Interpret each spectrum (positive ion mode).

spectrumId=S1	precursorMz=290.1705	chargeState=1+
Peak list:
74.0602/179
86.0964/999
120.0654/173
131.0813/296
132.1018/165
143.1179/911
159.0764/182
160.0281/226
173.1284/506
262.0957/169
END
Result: C12H24N3O5+; most likely C12H23N3O5 as [M+H]+. No structure assigned. Confidence 0.96. Elutes at 0.5 min.
Peak formulas, by exact mass: 173.1284 C8H17N2O2+; 159.0764 C6H11N2O3+; 143.1179 C7H15N2O+; 132.1018 C6H14NO2+; 131.0813 C5H11N2O2+; 120.0654 C4H10NO3+; 86.0964 C5H12N+; 74.0602 C3H8NO+

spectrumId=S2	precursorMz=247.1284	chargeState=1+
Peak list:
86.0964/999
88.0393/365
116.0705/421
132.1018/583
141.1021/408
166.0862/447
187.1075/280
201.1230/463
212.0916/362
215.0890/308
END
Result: C10H19N2O5+; most likely C10H18N2O5 as [M+H]+. No structure assigned. Likely class: Carboxylic acids and derivatives. Confidence 0.95. Elutes at 0.5 min.
Possible structures for C10H18N2O5 [M+H]+ (probability): Asp-Ile, CCC(C)C(NC(=O)C(N)CC(=O)O)C(=O)O, p=16%; aspartylleucine, CC(C)CC(NC(=O)C(N)CC(=O)O)C(=O)O, p=10%; not listed, p=74%
Peak formulas, by exact mass: 212.0916 C10H14NO4+ (loss of H2O + NH3); 201.1230 C9H17N2O3+ (loss of CH2O2); 187.1075 C8H15N2O3+ (loss of C2H4O2); 166.0862 C9H12NO2+ (loss of CH7NO3); 141.1021 C7H13N2O+; 132.1018 C6H14NO2+; 116.0705 C5H10NO2+; 88.0393 C3H6NO2+; 86.0964 C5H12N+

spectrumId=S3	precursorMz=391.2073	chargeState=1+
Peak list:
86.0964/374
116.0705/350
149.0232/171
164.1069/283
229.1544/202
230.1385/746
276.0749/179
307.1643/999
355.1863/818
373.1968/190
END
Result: C17H31N2O8+; most likely C17H30N2O8 as [M+H]+. No structure assigned. Confidence 0.96. Elutes at 0.6 min.
Possible structures for C17H30N2O8 [M+H]+ (probability): CC(C)CC(NCC(=O)C(O)C(O)C(O)CO)C(=O)N1CCCC1C(=O)O (in silico), p=15%; not listed, p=85%
Peak formulas, by exact mass: 373.1968 C17H29N2O7+ (loss of H2O); 355.1863 C17H27N2O6+ (loss of 2 H2O); 307.1643 C16H23N2O4+ (loss of CH8O4); 230.1385 C11H20NO4+; 229.1544 C11H21N2O3+; 164.1069 C10H14NO+; 149.0232 C8H5O3+; 116.0705 C5H10NO2+; 86.0964 C5H12N+

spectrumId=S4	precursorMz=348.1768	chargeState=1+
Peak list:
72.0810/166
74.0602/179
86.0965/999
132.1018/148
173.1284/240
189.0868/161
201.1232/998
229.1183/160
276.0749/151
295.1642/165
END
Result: C14H26N3O7+; most likely C14H25N3O7 as [M+H]+. No structure assigned. Likely class: Polypeptides. Confidence 0.98. Elutes at 0.6 min.
Peak formulas, by exact mass: 229.1183 C10H17N2O4+; 201.1232 C9H17N2O3+; 189.0868 C7H13N2O4+; 173.1284 C8H17N2O2+; 132.1018 C6H14NO2+; 86.0965 C5H12N+; 74.0602 C3H8NO+; 72.0810 C4H10N+

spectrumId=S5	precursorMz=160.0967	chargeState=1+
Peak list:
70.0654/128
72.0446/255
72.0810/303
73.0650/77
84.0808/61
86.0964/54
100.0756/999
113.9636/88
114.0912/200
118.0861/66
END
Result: C7H14NO3+; most likely C7H13NO3 as [M+H]+. No structure assigned. Confidence 0.95. Elutes at 0.6 min.
Peak formulas, by exact mass: 118.0861 C5H12NO2+ (loss of C2H2O); 114.0912 C6H12NO+ (loss of CH2O2); 100.0756 C5H10NO+ (loss of C2H4O2); 86.0964 C5H12N+ (loss of C2H2O3); 84.0808 C5H10N+ (loss of C2H4O3); 73.0650 C4H9O+ (loss of C3H5NO2); 72.0810 C4H10N+ (loss of C3H4O3); 72.0446 C3H6NO+ (loss of C4H8O2); 70.0654 C4H8N+ (loss of C3H6O3)

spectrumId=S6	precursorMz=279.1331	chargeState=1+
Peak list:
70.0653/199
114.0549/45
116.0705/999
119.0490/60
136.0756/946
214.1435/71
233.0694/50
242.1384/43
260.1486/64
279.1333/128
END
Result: Level 2: tyrosyl-proline | C14H18N2O4 | [M+H]+ | NC(Cc1ccc(O)cc1)C(=O)N1CCCC1C(=O)O. Elutes at 0.6 min.
Peak formulas, by exact mass: 279.1333 C14H19N2O4+ precursor; 136.0756 C8H10NO+ tyrosine immonium; 119.0490 C8H7O+; 116.0705 C5H10NO2+ (*N1CCCC1C(=O)O); 114.0549 C5H8NO2+ (*N1CCCC1C(=O)O); 70.0653 C4H8N+ pyrrolinium (proline/pyrrolidine immonium)

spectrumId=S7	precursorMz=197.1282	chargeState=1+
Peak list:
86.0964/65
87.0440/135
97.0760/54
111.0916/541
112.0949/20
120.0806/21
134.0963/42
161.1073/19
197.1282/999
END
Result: The ion is C10H17N2O2+. Confidence 0.99. Elutes at 0.6 min.
Peak formulas, by exact mass: 197.1282 C10H17N2O2+ precursor; 134.0963 C9H12N+ (loss of CH5NO2); 111.0916 C6H11N2+ (loss of C4H6O2); 97.0760 C5H9N2+; 87.0440 C4H7O2+; 86.0964 C5H12N+

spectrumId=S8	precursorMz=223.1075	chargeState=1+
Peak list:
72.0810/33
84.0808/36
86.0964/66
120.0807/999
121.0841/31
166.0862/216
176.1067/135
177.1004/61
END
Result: Level 3: C11H14N2O3 | [M+H]+ | Glycyl-L-phenylalanine or isomer | NCC(=O)NC(Cc1ccccc1)C(=O)O. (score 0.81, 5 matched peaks). Elutes at 0.6 min.
Peak formulas, by exact mass: 166.0862 C9H12NO2+ (loss of C2H3NO); 120.0807 C8H10N+

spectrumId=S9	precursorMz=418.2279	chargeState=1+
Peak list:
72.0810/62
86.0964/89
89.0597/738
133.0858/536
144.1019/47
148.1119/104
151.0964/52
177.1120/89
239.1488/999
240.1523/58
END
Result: C16H36NO11+; most likely C16H32O11 as [M+NH4]+. No structure assigned. Confidence 0.97. Elutes at 0.6 min.
Possible structures for C16H32O11 [M+NH4]+ (probability): OCCOCCOCCOCCOCCOC1OC(CO)C(O)C(O)C1O (in silico), p=20%; not listed, p=80%
Peak formulas, by exact mass: 239.1488 C10H23O6+; 177.1120 C8H17O4+; 151.0964 C6H15O4+; 89.0597 C4H9O2+

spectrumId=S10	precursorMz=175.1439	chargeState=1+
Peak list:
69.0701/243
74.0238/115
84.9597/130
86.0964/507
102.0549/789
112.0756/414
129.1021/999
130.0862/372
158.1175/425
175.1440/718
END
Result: The ion is C8H19N2O2+. Confidence 1.00. Elutes at 0.6 min.
Peak formulas, by exact mass: 175.1440 C8H19N2O2+ precursor; 158.1175 C8H16NO2+ (loss of NH3); 130.0862 C6H12NO2+ (loss of C2H7N); 129.1021 C6H13N2O+ (loss of C2H6O); 112.0756 C6H10NO+ (loss of C2H9NO); 102.0549 C4H8NO2+ (loss of C4H11N); 86.0964 C5H12N+ (loss of C3H7NO2); 74.0238 C2H4NO2+; 69.0701 C5H9+

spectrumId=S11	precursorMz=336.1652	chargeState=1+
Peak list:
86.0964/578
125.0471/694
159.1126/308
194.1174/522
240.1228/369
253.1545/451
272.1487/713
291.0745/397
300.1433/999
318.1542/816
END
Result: C14H26NO8+; most likely C14H25NO8 as [M+H]+. No structure assigned. Confidence 0.91. Elutes at 0.6 min.
Possible structures for C14H25NO8 [M+H]+ (probability): CCC(C)C(C(=O)O)N(C(C)=O)C1C(O)OC(CO)C(O)C1O (in silico), p=9%; CC(=O)NC(CC(C)C)C(=O)C(=O)C(O)C(O)C(O)C(O)CO, p=4%; not listed, p=87%
Peak formulas, by exact mass: 318.1542 C14H24NO7+ (loss of H2O); 300.1433 C14H22NO6+ (loss of 2 H2O); 272.1487 C13H22NO5+ (loss of CH2O2 + H2O); 240.1228 C12H18NO4+ (loss of C2H8O4); 194.1174 C11H16NO2+; 125.0471 C6H7NO2+•; 86.0964 C5H12N+

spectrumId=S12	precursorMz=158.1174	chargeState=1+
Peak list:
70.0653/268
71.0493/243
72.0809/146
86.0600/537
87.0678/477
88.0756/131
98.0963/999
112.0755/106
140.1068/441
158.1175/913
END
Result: The ion is C8H16NO2+. Confidence 0.99. Elutes at 0.7 min.
Peak formulas, by exact mass: 158.1175 C8H16NO2+ precursor; 140.1068 C8H14NO+ (loss of H2O); 112.0755 C6H10NO+ (loss of C2H6O); 98.0963 C6H12N+ (loss of C2H4O2); 88.0756 C4H10NO+ (loss of C4H6O); 86.0600 C4H8NO+ (loss of C4H8O); 72.0809 C4H10N+ (loss of C4H6O2); 71.0493 C4H7O+ (loss of C4H9NO); 70.0653 C4H8N+ (loss of C4H8O2)

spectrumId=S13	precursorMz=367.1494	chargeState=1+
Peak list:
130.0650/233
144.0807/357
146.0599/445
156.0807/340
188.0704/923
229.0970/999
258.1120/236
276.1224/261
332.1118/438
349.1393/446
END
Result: C17H22N2O7, [M+H]+: 1-beta-D-Glucopyranosyl-L-tryptophan or an isomer (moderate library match). NC(Cc1cn(C2OC(CO)C(O)C(O)C2O)c2ccccc12)C(=O)O. Elutes at 0.7 min.
Peak formulas, by exact mass: 332.1118 C17H18NO6+ (loss of H2O + NH3); 276.1224 C15H18NO4+ (loss of C2H5NO3); 258.1120 C15H16NO3+; 229.0970 C13H13N2O2+; 188.0704 C11H10NO2+; 156.0807 C11H10N+; 146.0599 C9H8NO+; 144.0807 C10H10N+; 130.0650 C9H8N+

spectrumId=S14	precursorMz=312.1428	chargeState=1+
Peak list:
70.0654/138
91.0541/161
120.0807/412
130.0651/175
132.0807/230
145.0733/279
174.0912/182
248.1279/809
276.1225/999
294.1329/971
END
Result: C15H22NO6+; most likely C15H21NO6 as [M+H]+. No structure assigned. Confidence 0.98. Elutes at 0.7 min.
Possible structures for C15H21NO6 [M+H]+ (probability): CC1OC(O)(CNC(Cc2ccccc2)C(=O)O)C(O)C1O (in silico), p=13%; not listed, p=87%
Peak formulas, by exact mass: 294.1329 C15H20NO5+ (loss of H2O); 276.1225 C15H18NO4+ (loss of 2 H2O); 248.1279 C14H18NO3+ (loss of CH2O2 + H2O); 174.0912 C11H12NO+; 132.0807 C9H10N+; 130.0651 C9H8N+; 120.0807 C8H10N+; 91.0541 C7H7+; 70.0654 C4H8N+

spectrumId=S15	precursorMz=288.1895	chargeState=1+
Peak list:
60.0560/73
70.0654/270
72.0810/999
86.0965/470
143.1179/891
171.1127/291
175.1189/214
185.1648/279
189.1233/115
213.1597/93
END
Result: C13H26N3O4+; most likely C13H25N3O4 as [M+H]+. No structure assigned. Likely class: Polypeptides. Confidence 0.95. Elutes at 0.7 min.
Possible structures for C13H25N3O4 [M+H]+ (probability): Val-Ala-Val, CC(NC(=O)C(N)C(C)C)C(=O)NC(C(=O)O)C(C)C, p=52%; not listed, p=48%
Peak formulas, by exact mass: 213.1597 C11H21N2O2+ (loss of C2H5NO2); 189.1233 C8H17N2O3+ (loss of C5H9NO); 185.1648 C10H21N2O+; 171.1127 C8H15N2O2+; 143.1179 C7H15N2O+; 86.0965 C5H12N+; 72.0810 C4H10N+; 70.0654 C4H8N+

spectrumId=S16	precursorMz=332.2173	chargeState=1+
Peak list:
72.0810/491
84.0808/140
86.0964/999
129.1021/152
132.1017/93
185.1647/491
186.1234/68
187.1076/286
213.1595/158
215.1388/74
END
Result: C15H30N3O5+; most likely C15H29N3O5 as [M+H]+. No structure assigned. Confidence 0.99. Elutes at 0.7 min.
Peak formulas, by exact mass: 215.1388 C10H19N2O3+; 213.1595 C11H21N2O2+; 187.1076 C8H15N2O3+; 186.1234 C8H16N3O2+; 185.1647 C10H21N2O+; 132.1017 C6H14NO2+; 129.1021 C6H13N2O+; 86.0964 C5H12N+; 84.0808 C5H10N+; 72.0810 C4H10N+

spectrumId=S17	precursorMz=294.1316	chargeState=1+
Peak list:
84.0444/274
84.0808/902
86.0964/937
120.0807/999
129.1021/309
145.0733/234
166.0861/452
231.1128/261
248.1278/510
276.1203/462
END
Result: The ion is C15H20NO5+. Confidence 0.99. Elutes at 0.7 min.
Peak formulas, by exact mass: 248.1278 C14H18NO3+ (loss of CH2O2); 166.0861 C9H12NO2+; 120.0807 C8H10N+; 86.0964 C5H12N+; 84.0808 C5H10N+; 84.0444 C4H6NO+

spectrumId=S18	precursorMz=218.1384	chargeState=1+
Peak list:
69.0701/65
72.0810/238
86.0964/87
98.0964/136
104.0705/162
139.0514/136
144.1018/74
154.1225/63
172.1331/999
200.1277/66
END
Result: The ion is C10H20NO4+. Confidence 1.00. Elutes at 0.7 min.
Peak formulas, by exact mass: 200.1277 C10H18NO3+ (loss of H2O); 172.1331 C9H18NO2+ (loss of CH2O2); 154.1225 C9H16NO+ (loss of CH2O2 + H2O); 144.1018 C7H14NO2+ (loss of C3H6O2); 104.0705 C4H10NO2+; 98.0964 C6H12N+; 86.0964 C5H12N+; 72.0810 C4H10N+; 69.0701 C5H9+

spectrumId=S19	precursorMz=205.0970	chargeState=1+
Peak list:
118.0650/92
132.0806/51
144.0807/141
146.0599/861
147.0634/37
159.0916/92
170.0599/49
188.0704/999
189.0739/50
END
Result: Tryptophan, C11H12N2O2, [M+H]+, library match (level 2). SMILES NC(Cc1c[nH]c2ccccc12)C(=O)O Ambiguous: O=C(O)CNCc1c[nH]c2ccccc12 fits too. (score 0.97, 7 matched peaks). Elutes at 0.7 min.
Peak formulas, by exact mass: 188.0704 C11H10NO2+ (loss of NH3); 170.0599 C11H8NO+ (loss of H2O + NH3); 159.0916 C10H11N2+ (loss of CH2O2); 146.0599 C9H8NO+ (loss of C2H5NO); 144.0807 C10H10N+ (loss of CH3NO2); 132.0806 C9H10N+ (loss of C2H3NO2); 118.0650 C8H8N+ (loss of C3H5NO2)

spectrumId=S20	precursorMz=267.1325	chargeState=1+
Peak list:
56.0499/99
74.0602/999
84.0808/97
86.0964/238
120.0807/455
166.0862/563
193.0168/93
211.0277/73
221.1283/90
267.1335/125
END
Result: Formula C13H18N2O4, ion [M+H]+. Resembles H-Thr-Phe-OH (CC(O)C(N)C(=O)NC(Cc1ccccc1)C(=O)O) but not peak for peak; possibly an isomer. Elutes at 0.8 min.
Peak formulas, by exact mass: 267.1335 C13H19N2O4+ precursor; 221.1283 C12H17N2O2+ (loss of CH2O2); 166.0862 C9H12NO2+; 120.0807 C8H10N+; 86.0964 C5H12N+; 84.0808 C5H10N+; 74.0602 C3H8NO+; 56.0499 C3H6N+

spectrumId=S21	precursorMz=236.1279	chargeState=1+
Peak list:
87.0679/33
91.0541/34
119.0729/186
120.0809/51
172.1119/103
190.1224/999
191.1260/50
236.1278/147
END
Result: C13H18NO3+; most likely C13H17NO3 as [M+H]+. No structure assigned. Likely class: Carboxylic acids and derivatives. Confidence 1.00. Elutes at 0.8 min.
Possible structures for C13H17NO3 [M+H]+ (probability): CC(=O)C(C)NC(Cc1ccccc1)C(=O)O (in silico), p=19%; not listed, p=81%
Peak formulas, by exact mass: 236.1278 C13H18NO3+ precursor; 190.1224 C12H16NO+ (loss of CH2O2); 172.1119 C12H14N+ (loss of CH2O2 + H2O); 120.0809 C8H10N+; 119.0729 C8H9N+•

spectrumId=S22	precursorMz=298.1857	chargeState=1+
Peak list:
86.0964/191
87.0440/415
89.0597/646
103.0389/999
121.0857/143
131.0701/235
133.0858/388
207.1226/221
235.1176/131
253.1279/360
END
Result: C12H28NO7+; most likely C12H24O7 as [M+NH4]+. No structure assigned. Confidence 0.93. Elutes at 0.8 min.
Possible structures for C12H24O7 [M+NH4]+ (probability): CCOC(=O)COCCOCCOCCOCCO, p=48%; not listed, p=52%
Peak formulas, by exact mass: 253.1279 C10H21O7+ (loss of C2H7N); 235.1176 C10H19O6+ (loss of C2H9NO); 207.1226 C9H19O5+ (loss of C3H9NO2); 131.0701 C6H11O3+; 121.0857 C5H13O3+; 103.0389 C4H7O3+; 89.0597 C4H9O2+; 87.0440 C4H7O2+

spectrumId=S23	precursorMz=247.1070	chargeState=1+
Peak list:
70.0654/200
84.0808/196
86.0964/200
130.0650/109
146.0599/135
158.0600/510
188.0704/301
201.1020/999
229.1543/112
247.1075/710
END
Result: C13H15N2O3+; most likely C13H14N2O3 as [M+H]+. No structure assigned. Confidence 0.84. Elutes at 0.9 min.
Possible structures for C13H14N2O3 [M+H]+ (probability): N-Acetyltryptophan, CC(=O)NC(Cc1c[nH]c2ccccc12)C(=O)O, p=11%; CC(=O)C(=O)NCCc1c[nH]c2ccc(O)cc12 (in silico), p=7%; CC(=O)N(C=O)CCc1c[nH]c2ccc(O)cc12 (in silico), p=3%; not listed, p=79%
Peak formulas, by exact mass: 247.1075 C13H15N2O3+ precursor; 201.1020 C12H13N2O+ (loss of CH2O2); 188.0704 C11H10NO2+ (loss of C2H5NO); 158.0600 C10H8NO+ (loss of C3H7NO2); 146.0599 C9H8NO+; 130.0650 C9H8N+; 84.0808 C5H10N+; 70.0654 C4H8N+

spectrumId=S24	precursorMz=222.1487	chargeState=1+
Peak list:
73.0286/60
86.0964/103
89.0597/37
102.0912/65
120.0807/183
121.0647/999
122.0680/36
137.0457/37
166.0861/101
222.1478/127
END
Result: The ion is C13H20NO2+. Confidence 0.99. Elutes at 1.0 min.
Peak formulas, by exact mass: 222.1478 C13H20NO2+ precursor; 166.0861 C9H12NO2+ (loss of C4H8); 121.0647 C8H9O+; 120.0807 C8H10N+; 102.0912 C5H12NO+; 86.0964 C5H12N+; 73.0286 C3H5O2+

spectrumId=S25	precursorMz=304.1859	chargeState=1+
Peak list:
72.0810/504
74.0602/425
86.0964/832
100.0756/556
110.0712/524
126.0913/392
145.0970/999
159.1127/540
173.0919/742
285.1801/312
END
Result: C13H26N3O5+; most likely C13H25N3O5 as [M+H]+. No structure assigned. Confidence 0.96. Elutes at 1.0 min.
Possible structures for C13H25N3O5 [M+H]+ (probability): Thr-Ala-Ile, CCC(C)C(NC(=O)C(C)NC(=O)C(N)C(C)O)C(=O)O, p=26%; Thr-Ala-Leu, CC(C)CC(NC(=O)C(C)NC(=O)C(N)C(C)O)C(=O)O, p=9%; not listed, p=65%
Peak formulas, by exact mass: 173.0919 C7H13N2O3+; 159.1127 C7H15N2O2+; 145.0970 C6H13N2O2+; 126.0913 C7H12NO+; 110.0712 C5H8N3+; 100.0756 C5H10NO+; 86.0964 C5H12N+; 74.0602 C3H8NO+; 72.0810 C4H10N+

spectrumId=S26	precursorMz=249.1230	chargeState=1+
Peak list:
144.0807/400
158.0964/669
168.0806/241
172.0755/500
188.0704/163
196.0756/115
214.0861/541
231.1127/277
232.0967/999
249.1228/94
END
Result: C13H17N2O3+; most likely C13H16N2O3 as [M+H]+. No structure assigned. Confidence 0.80. Elutes at 1.1 min.
Possible structures for C13H16N2O3 [M+H]+ (probability): 2-amino-3-[2-(2-hydroxyethyl)-1H-indol-3-yl]propanoic acid, NC(Cc1c(CCO)[nH]c2ccccc12)C(=O)O, p=19%; NC(CC12OCCC1Nc1ccccc12)C(=O)O, p=3%; NC(CC12CCOC1Nc1ccccc12)C(=O)O, p=3%; not listed, p=75%
Peak formulas, by exact mass: 249.1228 C13H17N2O3+ precursor; 232.0967 C13H14NO3+ (loss of NH3); 231.1127 C13H15N2O2+ (loss of H2O); 214.0861 C13H12NO2+ (loss of H2O + NH3); 196.0756 C13H10NO+ (loss of 2 H2O + NH3); 188.0704 C11H10NO2+ (loss of C2H7NO); 172.0755 C11H10NO+ (loss of C2H7NO2); 168.0806 C12H10N+ (loss of CH7NO3); 158.0964 C11H12N+ (loss of C2H5NO3); 144.0807 C10H10N+

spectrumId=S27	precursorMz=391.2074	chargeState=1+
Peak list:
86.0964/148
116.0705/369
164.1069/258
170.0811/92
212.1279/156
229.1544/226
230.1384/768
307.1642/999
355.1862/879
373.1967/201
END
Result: C17H31N2O8+; most likely C17H30N2O8 as [M+H]+. No structure assigned. Likely class: Carboxylic acids and derivatives. Confidence 0.99. Elutes at 1.1 min.
Possible structures for C17H30N2O8 [M+H]+ (probability): CC(C)CC(NCC(=O)C(O)C(O)C(O)CO)C(=O)N1CCCC1C(=O)O (in silico), p=15%; not listed, p=85%
Peak formulas, by exact mass: 373.1967 C17H29N2O7+ (loss of H2O); 355.1862 C17H27N2O6+ (loss of 2 H2O); 307.1642 C16H23N2O4+ (loss of CH8O4); 230.1384 C11H20NO4+; 229.1544 C11H21N2O3+; 212.1279 C11H18NO3+; 170.0811 C8H12NO3+; 164.1069 C10H14NO+; 116.0705 C5H10NO2+; 86.0964 C5H12N+

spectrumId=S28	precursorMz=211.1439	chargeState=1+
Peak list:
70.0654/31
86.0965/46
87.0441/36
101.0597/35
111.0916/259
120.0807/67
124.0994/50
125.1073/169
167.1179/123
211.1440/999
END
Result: The ion is C11H19N2O2+. Confidence 0.98. Elutes at 1.1 min.
Peak formulas, by exact mass: 211.1440 C11H19N2O2+ precursor; 167.1179 C9H15N2O+ (loss of C2H4O); 125.1073 C7H13N2+ (loss of C4H6O2); 120.0807 C8H10N+ (loss of C3H9NO2); 111.0916 C6H11N2+; 101.0597 C5H9O2+; 87.0441 C4H7O2+; 86.0965 C5H12N+; 70.0654 C4H8N+

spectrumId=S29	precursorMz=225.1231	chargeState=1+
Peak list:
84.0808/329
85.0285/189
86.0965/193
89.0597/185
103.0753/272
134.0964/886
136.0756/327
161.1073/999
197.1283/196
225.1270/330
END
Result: C11H17N2O3+; most likely C11H16N2O3 as [M+H]+. No structure assigned. Confidence 0.75. Elutes at 1.1 min.
Peak formulas, by exact mass: 197.1283 C10H17N2O2+ (loss of CO); 161.1073 C10H13N2+ (loss of CH2O2 + H2O); 136.0756 C8H10NO+ (loss of C3H7NO2); 134.0964 C9H12N+ (loss of C2H5NO3); 103.0753 C5H11O2+; 86.0965 C5H12N+; 85.0285 C4H5O2+; 84.0808 C5H10N+

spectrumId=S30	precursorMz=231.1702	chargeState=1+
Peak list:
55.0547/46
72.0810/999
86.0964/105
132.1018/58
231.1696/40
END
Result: The ion is C11H23N2O3+. Confidence 1.00. Elutes at 1.1 min.
Peak formulas, by exact mass: 231.1696 C11H23N2O3+ precursor; 132.1018 C6H14NO2+ (loss of C5H9NO); 86.0964 C5H12N+; 72.0810 C4H10N+; 55.0547 C4H7+

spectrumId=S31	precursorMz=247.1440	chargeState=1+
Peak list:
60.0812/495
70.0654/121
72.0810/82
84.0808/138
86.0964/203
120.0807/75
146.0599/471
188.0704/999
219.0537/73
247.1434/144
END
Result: Formula C14H18N2O2, ion [M+H]+. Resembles Hypaphorine (C[N+](C)(C)C(Cc1c[nH]c2ccccc12)C(=O)[O-]) but not peak for peak; possibly an isomer. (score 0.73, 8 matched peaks). Elutes at 1.1 min.
Peak formulas, by exact mass: 247.1434 C14H19N2O2+ precursor; 188.0704 C11H10NO2+ (loss of C3H9N); 146.0599 C9H8NO+; 60.0812 C3H10N+

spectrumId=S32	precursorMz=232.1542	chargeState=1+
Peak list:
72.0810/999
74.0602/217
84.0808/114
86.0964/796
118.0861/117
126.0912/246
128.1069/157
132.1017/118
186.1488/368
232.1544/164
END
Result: The ion is C11H22NO4+. Confidence 1.00. Elutes at 1.2 min.
Peak formulas, by exact mass: 232.1544 C11H22NO4+ precursor; 186.1488 C10H20NO2+ (loss of CH2O2); 132.1017 C6H14NO2+; 128.1069 C7H14NO+; 126.0912 C7H12NO+; 118.0861 C5H12NO2+; 86.0964 C5H12N+; 84.0808 C5H10N+; 74.0602 C3H8NO+; 72.0810 C4H10N+

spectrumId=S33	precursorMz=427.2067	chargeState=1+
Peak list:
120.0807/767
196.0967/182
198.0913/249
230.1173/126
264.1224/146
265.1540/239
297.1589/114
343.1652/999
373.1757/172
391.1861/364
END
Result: C20H31N2O8+; most likely C20H30N2O8 as [M+H]+. No structure assigned. Confidence 0.99. Elutes at 1.3 min.
Possible structures for C20H30N2O8 [M+H]+ (probability): CC(C)C(NC(=O)C(Cc1ccccc1)NCC(=O)C(O)C(O)C(O)CO)C(=O)O (in silico), p=13%; not listed, p=87%
Peak formulas, by exact mass: 391.1861 C20H27N2O6+ (loss of 2 H2O); 373.1757 C20H25N2O5+ (loss of 3 H2O); 343.1652 C19H23N2O4+ (loss of CH8O4); 297.1589 C18H21N2O2+; 265.1540 C14H21N2O3+; 264.1224 C14H18NO4+; 230.1173 C14H16NO2+; 198.0913 C13H12NO+; 196.0967 C10H14NO3+; 120.0807 C8H10N+

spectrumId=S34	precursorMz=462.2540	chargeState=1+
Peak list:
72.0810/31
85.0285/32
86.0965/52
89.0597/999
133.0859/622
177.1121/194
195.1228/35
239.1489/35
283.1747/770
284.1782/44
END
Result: C18H40NO12+; most likely C18H36O12 as [M+NH4]+. No structure assigned. Likely class: Organooxygen compounds. Confidence 0.98. Elutes at 1.3 min.
Possible structures for C18H36O12 [M+NH4]+ (probability): OCCOCCOCCOCCOCCOCCOC1OC(CO)C(O)C(O)C1O (in silico), p=20%; not listed, p=80%
Peak formulas, by exact mass: 283.1747 C12H27O7+; 177.1121 C8H17O4+; 89.0597 C4H9O2+

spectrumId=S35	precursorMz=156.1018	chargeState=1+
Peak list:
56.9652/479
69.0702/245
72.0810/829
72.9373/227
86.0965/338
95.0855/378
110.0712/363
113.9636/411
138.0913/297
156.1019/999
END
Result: The ion is C8H14NO2+. Confidence 1.00. Elutes at 1.3 min.
Peak formulas, by exact mass: 156.1019 C8H14NO2+ precursor; 138.0913 C8H12NO+ (loss of H2O); 95.0855 C7H11+ (loss of CH3NO2); 86.0965 C5H12N+ (loss of C3H2O2); 72.0810 C4H10N+ (loss of C4H4O2); 69.0702 C5H9+ (loss of C3H5NO2)

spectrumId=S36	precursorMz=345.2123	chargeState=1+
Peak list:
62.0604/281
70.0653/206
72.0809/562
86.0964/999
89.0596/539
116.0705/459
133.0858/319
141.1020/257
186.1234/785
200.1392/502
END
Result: C15H29N4O5+; most likely C15H28N4O5 as [M+H]+. No structure assigned. Confidence 0.96. Elutes at 1.5 min.
Peak formulas, by exact mass: 200.1392 C9H18N3O2+; 186.1234 C8H16N3O2+; 141.1020 C7H13N2O+; 116.0705 C5H10NO2+; 89.0596 C4H9O2+; 86.0964 C5H12N+; 72.0809 C4H10N+; 70.0653 C4H8N+; 62.0604 C2H8NO+

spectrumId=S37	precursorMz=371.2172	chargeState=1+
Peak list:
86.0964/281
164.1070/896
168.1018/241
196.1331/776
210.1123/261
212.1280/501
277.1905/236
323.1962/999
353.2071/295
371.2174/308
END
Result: Tentative composition C18H31N2O6+. Confidence 0.78. Elutes at 1.5 min.
Peak formulas, by exact mass: 371.2174 C18H31N2O6+ precursor; 353.2071 C18H29N2O5+ (loss of H2O); 323.1962 C17H27N2O4+ (loss of CH4O2); 277.1905 C16H25N2O2+ (loss of C2H6O4); 212.1280 C11H18NO3+; 210.1123 C11H16NO3+; 196.1331 C11H18NO2+; 168.1018 C9H14NO2+; 164.1070 C10H14NO+; 86.0964 C5H12N+

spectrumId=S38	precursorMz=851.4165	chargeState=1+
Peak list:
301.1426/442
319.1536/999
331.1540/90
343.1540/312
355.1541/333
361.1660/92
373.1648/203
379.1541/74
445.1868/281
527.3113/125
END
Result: Not annotated. Elutes at 1.5 min.

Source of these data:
Source: Homo sapiens
Mass spectrometer: Q Exactive
Study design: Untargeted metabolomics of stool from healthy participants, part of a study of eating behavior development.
Material: stool
Clinical group: healthy
Extract: ethanol-water (9:1)
Method: C18 RP-UHPLC, Q Exactive, positive mode
Study: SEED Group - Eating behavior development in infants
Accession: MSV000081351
